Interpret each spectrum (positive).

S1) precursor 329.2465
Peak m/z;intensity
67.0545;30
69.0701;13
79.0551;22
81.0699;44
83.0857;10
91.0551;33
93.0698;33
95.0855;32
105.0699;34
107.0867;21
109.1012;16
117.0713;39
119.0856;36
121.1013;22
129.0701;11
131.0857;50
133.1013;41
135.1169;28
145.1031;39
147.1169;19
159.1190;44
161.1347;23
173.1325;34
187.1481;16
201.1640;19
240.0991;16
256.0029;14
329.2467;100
Ion formula C22H33O2+; adduct and structure open. Elutes at 246 s.
Annotated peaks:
- 67.0545 C5H7+
- 69.0701 C5H9+
- 79.0551 C6H7+
- 81.0699 C6H9+
- 83.0857 C6H11+
- 91.0551 C7H7+
- 93.0698 C7H9+
- 95.0855 C7H11+
- 105.0699 C8H9+
- 107.0867 C8H11+
- 109.1012 C8H13+
- 119.0856 C9H11+
- 121.1013 C9H13+
- 129.0701 C10H9+
- 131.0857 C10H11+
- 133.1013 C10H13+
- 135.1169 C10H15+
- 147.1169 C11H15+
- 173.1325 C13H17+
- 187.1481 C14H19+
- 201.1640 C15H21+
- 329.2467 C22H33O2+ (precursor)

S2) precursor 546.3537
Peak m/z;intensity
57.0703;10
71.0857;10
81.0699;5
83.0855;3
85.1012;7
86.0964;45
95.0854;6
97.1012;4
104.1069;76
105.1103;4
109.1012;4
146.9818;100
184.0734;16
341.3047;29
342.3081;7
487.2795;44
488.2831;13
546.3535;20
Ion formula C26H54NNaO7P+; adduct and structure open. Likely class: Glycerophospholipids. Elutes at 249 s.
Annotated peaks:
- 57.0703 C4H9+
- 71.0857 C5H11+
- 81.0699 C6H9+
- 85.1012 C6H13+
- 86.0964 C5H12N+
- 95.0854 C7H11+
- 104.1069 C5H14NO+
- 109.1012 C8H13+
- 146.9818 C2H5NaO4P+
- 341.3047 C21H41O3+
- 487.2795 C23H45NaO7P+ (C3H9N lost)
- 546.3535 C26H54NNaO7P+ (precursor)

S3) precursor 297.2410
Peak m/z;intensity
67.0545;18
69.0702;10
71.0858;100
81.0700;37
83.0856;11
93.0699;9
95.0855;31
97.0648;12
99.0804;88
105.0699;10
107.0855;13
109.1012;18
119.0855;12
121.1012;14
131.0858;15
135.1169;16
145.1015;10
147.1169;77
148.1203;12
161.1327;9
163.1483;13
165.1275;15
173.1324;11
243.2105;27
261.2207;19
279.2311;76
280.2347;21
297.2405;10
Ion formula C18H33O3+; adduct and structure open. Elutes at 250 s.
Annotated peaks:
- 67.0545 C5H7+
- 69.0702 C5H9+
- 71.0858 C5H11+
- 81.0700 C6H9+
- 83.0856 C6H11+
- 93.0699 C7H9+
- 95.0855 C7H11+
- 97.0648 C6H9O+
- 99.0804 C6H11O+
- 105.0699 C8H9+
- 107.0855 C8H11+
- 109.1012 C8H13+
- 119.0855 C9H11+
- 121.1012 C9H13+
- 131.0858 C10H11+
- 135.1169 C10H15+
- 145.1015 C11H13+
- 147.1169 C11H15+
- 161.1327 C12H17+
- 163.1483 C12H19+
- 165.1275 C11H17O+
- 243.2105 C18H27+ (3 H2O lost)
- 261.2207 C18H29O+ (2 H2O lost)
- 279.2311 C18H31O2+ (H2O lost)
- 297.2405 C18H33O3+ (precursor)

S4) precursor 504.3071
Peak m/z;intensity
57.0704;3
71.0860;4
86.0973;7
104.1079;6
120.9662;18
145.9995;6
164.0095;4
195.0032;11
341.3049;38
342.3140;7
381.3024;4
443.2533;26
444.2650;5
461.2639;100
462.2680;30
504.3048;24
[M+Na]+ of C23H48NO7P. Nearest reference: LPE 18:0; the fit is partial. Belongs to lysophosphatidylethanolamine. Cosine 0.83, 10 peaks. Elutes at 251 s.
Annotated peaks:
- 145.9995 C4H5NO3P+
- 195.0032 C3H9NaO6P+
- 341.3049 C21H41O3+
- 443.2533 C21H41NaO6P+ (C2H7NO lost)
- 461.2639 C21H43NaO7P+ (C2H5N lost)
- 504.3048 C23H48NNaO7P+ (precursor)

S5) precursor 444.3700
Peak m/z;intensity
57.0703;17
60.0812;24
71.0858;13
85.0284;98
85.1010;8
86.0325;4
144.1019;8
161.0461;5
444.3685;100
Fragments are those of a acylcarnitine. Mass fits CAR 18:0;O, C25H49NO5, as [M+H]+. Elutes at 252 s.
Annotated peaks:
- 57.0703 C4H9+
- 60.0812 C3H10N+
- 71.0858 C5H11+
- 85.0284 C4H5O2+
- 85.1010 C6H13+
- 144.1019 C7H14NO2+
- 444.3685 C25H50NO5+ (precursor)

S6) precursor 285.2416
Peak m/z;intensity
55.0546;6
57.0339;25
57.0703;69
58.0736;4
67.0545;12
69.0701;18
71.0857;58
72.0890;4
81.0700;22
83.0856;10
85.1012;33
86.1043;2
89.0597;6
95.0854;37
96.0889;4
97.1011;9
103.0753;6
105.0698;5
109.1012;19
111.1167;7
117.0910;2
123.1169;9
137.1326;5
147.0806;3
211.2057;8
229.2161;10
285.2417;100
Tentative composition C17H33O3+. Elutes at 258 s.
Annotated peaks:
- 55.0546 C4H7+
- 57.0339 C3H5O+
- 57.0703 C4H9+
- 67.0545 C5H7+
- 69.0701 C5H9+
- 71.0857 C5H11+
- 81.0700 C6H9+
- 83.0856 C6H11+
- 85.1012 C6H13+
- 95.0854 C7H11+
- 97.1011 C7H13+
- 103.0753 C5H11O2+
- 105.0698 C8H9+
- 109.1012 C8H13+
- 111.1167 C8H15+
- 123.1169 C9H15+
- 137.1326 C10H17+
- 211.2057 C14H27O+ (C3H6O2 lost)
- 229.2161 C14H29O2+ (C3H4O lost)
- 285.2417 C17H33O3+ (precursor)

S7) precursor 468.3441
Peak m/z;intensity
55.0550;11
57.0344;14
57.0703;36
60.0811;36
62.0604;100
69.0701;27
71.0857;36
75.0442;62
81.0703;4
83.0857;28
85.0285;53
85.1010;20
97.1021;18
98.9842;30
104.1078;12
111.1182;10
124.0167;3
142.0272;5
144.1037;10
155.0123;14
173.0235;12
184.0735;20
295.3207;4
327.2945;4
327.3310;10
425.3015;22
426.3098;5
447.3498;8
Ion formula C23H51NO6P+; adduct and structure open. Likely class: Glycerophospholipids. Elutes at 259 s.
Annotated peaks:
- 55.0550 C4H7+
- 57.0344 C3H5O+
- 57.0703 C4H9+
- 60.0811 C3H10N+
- 62.0604 C2H8NO+
- 69.0701 C5H9+
- 71.0857 C5H11+
- 75.0442 C3H7O2+
- 83.0857 C6H11+
- 85.0285 C4H5O2+
- 85.1010 C6H13+
- 97.1021 C7H13+
- 98.9842 H4O4P+
- 104.1078 C5H14NO+
- 111.1182 C8H15+
- 142.0272 C2H9NO4P+
- 184.0735 C5H15NO4P+
- 425.3015 C21H46O6P+ (C2H5N lost)

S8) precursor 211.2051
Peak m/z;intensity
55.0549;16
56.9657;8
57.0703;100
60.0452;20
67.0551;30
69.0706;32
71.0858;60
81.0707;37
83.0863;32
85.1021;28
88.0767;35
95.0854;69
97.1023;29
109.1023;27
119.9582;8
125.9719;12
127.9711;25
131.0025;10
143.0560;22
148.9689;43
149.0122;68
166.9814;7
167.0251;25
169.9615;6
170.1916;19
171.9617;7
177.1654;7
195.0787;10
Ion formula C14H27O+; adduct and structure open. Elutes at 261 s.
Ranked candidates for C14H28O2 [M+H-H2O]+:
- Myristic acid, CCCCCCCCCCCCCC(=O)O (0.30)
- other (0.70)
Annotated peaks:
- 55.0549 C4H7+
- 57.0703 C4H9+
- 67.0551 C5H7+
- 69.0706 C5H9+
- 71.0858 C5H11+
- 81.0707 C6H9+
- 83.0863 C6H11+
- 85.1021 C6H13+
- 95.0854 C7H11+
- 97.1023 C7H13+
- 109.1023 C8H13+

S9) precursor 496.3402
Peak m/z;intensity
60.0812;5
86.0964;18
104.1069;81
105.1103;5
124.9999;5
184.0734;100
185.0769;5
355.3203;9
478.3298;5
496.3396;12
Ion formula C24H51NO7P+; adduct and structure open. Likely class: Glycerophospholipids. Elutes at 264 s.
Annotated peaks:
- 60.0812 C3H10N+
- 86.0964 C5H12N+
- 104.1069 C5H14NO+
- 124.9999 C2H6O4P+
- 184.0734 C5H15NO4P+
- 355.3203 C22H43O3+
- 478.3298 C24H49NO6P+ (H2O lost)
- 496.3396 C24H51NO7P+ (precursor)

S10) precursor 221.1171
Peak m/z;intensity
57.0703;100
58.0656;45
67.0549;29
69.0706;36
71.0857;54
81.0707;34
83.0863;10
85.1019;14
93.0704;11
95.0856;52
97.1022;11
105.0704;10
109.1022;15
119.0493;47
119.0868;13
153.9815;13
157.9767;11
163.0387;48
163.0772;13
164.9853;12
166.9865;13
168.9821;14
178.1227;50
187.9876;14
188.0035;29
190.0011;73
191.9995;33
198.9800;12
Ion formula C13H17O3+; adduct and structure open. Elutes at 265 s.
Annotated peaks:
- 57.0703 C4H9+
- 67.0549 C5H7+
- 69.0706 C5H9+
- 71.0857 C5H11+
- 81.0707 C6H9+
- 83.0863 C6H11+
- 85.1019 C6H13+
- 93.0704 C7H9+
- 95.0856 C7H11+
- 97.1022 C7H13+
- 105.0704 C8H9+
- 109.1022 C8H13+
- 119.0493 C8H7O+
- 119.0868 C9H11+
- 163.0387 C9H7O3+ (C4H10 lost)

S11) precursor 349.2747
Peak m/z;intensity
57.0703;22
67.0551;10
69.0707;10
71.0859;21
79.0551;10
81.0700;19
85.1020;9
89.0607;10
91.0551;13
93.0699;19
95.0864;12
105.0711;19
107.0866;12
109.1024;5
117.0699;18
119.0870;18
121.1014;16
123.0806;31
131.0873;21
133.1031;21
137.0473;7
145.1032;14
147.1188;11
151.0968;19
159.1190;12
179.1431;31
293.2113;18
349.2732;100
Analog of Androsterone (CC12CCC3C(CCC4CC(O)CCC43C)C1CCC2=O); mass difference +58.0419, +C3H6O. Ion C22H37O3+, neutral C22H36O3. The formula is firmer than the structure. Elutes at 265 s.
Annotated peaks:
- 57.0703 C4H9+
- 67.0551 C5H7+
- 69.0707 C5H9+
- 79.0551 C6H7+
- 81.0700 C6H9+
- 91.0551 C7H7+
- 93.0699 C7H9+
- 95.0864 C7H11+
- 105.0711 C8H9+
- 107.0866 C8H11+
- 109.1024 C8H13+
- 117.0699 C9H9+
- 121.1014 C9H13+
- 123.0806 C8H11O+
- 179.1431 C12H19O+
- 349.2732 C22H37O3+ (precursor)

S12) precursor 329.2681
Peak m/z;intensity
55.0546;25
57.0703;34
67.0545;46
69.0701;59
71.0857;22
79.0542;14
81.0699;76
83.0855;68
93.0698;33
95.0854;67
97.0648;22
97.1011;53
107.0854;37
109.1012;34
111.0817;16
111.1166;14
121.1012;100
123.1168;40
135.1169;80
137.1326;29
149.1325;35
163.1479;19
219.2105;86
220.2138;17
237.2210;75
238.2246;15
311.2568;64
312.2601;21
Ion C19H37O4+, likely [M+H]+ of C19H36O4; structure open. Likely class: Glycerolipids. Elutes at 270 s.
Annotated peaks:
- 55.0546 C4H7+
- 57.0703 C4H9+
- 67.0545 C5H7+
- 69.0701 C5H9+
- 71.0857 C5H11+
- 79.0542 C6H7+
- 81.0699 C6H9+
- 83.0855 C6H11+
- 93.0698 C7H9+
- 95.0854 C7H11+
- 97.0648 C6H9O+
- 97.1011 C7H13+
- 107.0854 C8H11+
- 109.1012 C8H13+
- 111.0817 C7H11O+
- 111.1166 C8H15+
- 121.1012 C9H13+
- 123.1168 C9H15+
- 135.1169 C10H15+
- 137.1326 C10H17+
- 149.1325 C11H17+
- 163.1479 C12H19+
- 219.2105 C16H27+
- 237.2210 C16H29O+ (C3H8O3 lost)
- 311.2568 C19H35O3+ (H2O lost)

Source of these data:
Sample origin: Mus musculus
Instrument: Q-Exactive
Preparation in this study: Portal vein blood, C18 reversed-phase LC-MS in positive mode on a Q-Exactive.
Latitude and longitude as deposited: 32.84 N, 117.26 W
Method: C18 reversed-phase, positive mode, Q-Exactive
Medium: high-fat diet
Material: portal vein blood
Treatment: air (control)
Time: 4 weeks
Genotype: LDLR knockout
Dataset: Mouse Blood Metabolites
